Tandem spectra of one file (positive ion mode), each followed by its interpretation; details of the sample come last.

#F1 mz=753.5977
[359.2910, 999] C24H39O2+ | [360.2949, 238] | [341.2800, 170] C24H37O+ | [323.2711, 106] C24H35+ | [195.1364, 93] C12H19O2+ | [249.1836, 80] C16H25O2+ | [263.1972, 78] | [177.1621, 71] C13H21+ | [149.1315, 65] C11H17+ | [163.1459, 61]
Result: The ion is C48H81O6+. Likely class: Steroids and steroid derivatives. Retention 7.2 min.

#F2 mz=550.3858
[184.0727, 999] C5H15NO4P+ | [104.1095, 116] | [185.0804, 98] C9H13O4+ | [123.0433, 87] C7H7O2+ | [109.0970, 66] | [390.3095, 64] C21H45NO3P+ | [191.1010, 56] | [359.2917, 56] | [533.3497, 54] | [192.0692, 54]
Result: Lipid LPC 20:1 (C28H56NO7P, [M+H]+); chains and positions are not fixed. Retention 7.5 min.

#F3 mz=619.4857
[321.2376, 999] C18H34NaO3+ | [322.2385, 176] | [540.0013, 60] | [393.9632, 41] | [477.9816, 31]
Result: The ion is C36H68NaO6+. Retention 7.6 min.

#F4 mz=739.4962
[263.1339, 999] C9H19N4O5+ | [459.3526, 804] C23H47N4O5+ | [116.0692, 385] | [233.1598, 356] C9H21N4O3+ | [120.0795, 300] C8H10N+ | [86.0974, 219] C5H12N+ | [261.1516, 180] | [346.2690, 137] C17H36N3O4+ | [264.1293, 133] | [460.3678, 132] C31H46N3+
Result: Ion C42H67N4O7+, likely [M+H]+ of C42H66N4O7; structure open. Likely class: Carboxylic acids and derivatives. Retention 7.9 min.

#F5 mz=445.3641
[165.0898, 999] C10H13O2+ | [151.0739, 392] C9H11O2+ | [149.0937, 199] | [137.0956, 116] C9H13O+ | [177.0919, 109] C11H13O2+ | [205.1219, 103] C13H17O2+ | [178.0940, 102] | [231.1387, 94] C15H19O2+ | [189.1255, 86] C13H17O+ | [166.0956, 85]
Result: The ion is C29H49O3+. Likely class: Prenol lipids. Retention 8.6 min.

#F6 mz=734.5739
[554.5118, 999] C34H68NO4+ | [282.2765, 800] C18H36NO+ | [555.5204, 517] | [572.5214, 428] C34H70NO5+ | [300.2870, 415] C18H38NO2+ | [573.5184, 184] C38H69O3+ | [536.4985, 169] C34H66NO3+ | [264.2633, 153] | [272.2556, 136] C16H34NO2+ | [265.2460, 128]
Result: Ion C40H80NO10+, likely [M+H]+ of C40H79NO10; structure open. Retention 9.8 min.

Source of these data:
Source: Mus musculus
MS platform: maXis
Preparation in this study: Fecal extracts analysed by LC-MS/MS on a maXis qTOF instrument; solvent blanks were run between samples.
Time: before antibiotics
Method: maXis qTOF, LC-MS/MS
Treatment: antibiotics (ampicillin, vancomycin, neomycin, metronidazole) and bile acid gavage
Material: feces
Dataset: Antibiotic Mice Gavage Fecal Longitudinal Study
Tags: Bile Acids, Gavage Mice, Fecal Longitudinal
